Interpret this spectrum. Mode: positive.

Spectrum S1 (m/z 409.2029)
241.1421	43	C13H21O4+
347.1666	41	C23H23O3+ (loss of C2H6O2)
391.1935	999	C25H27O4+ (loss of H2O)
392.1969	197
407.1870	342
409.2023	903	C25H29O5+ precursor
Result: Precursor ion composition C25H29O5+; no structure assigned. RT 2.7 min.

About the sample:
Acquired on: maXis
Study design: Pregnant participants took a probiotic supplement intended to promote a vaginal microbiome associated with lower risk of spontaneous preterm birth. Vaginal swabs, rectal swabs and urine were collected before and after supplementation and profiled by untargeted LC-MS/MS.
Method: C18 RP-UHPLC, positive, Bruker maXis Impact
Run type: blank
Study: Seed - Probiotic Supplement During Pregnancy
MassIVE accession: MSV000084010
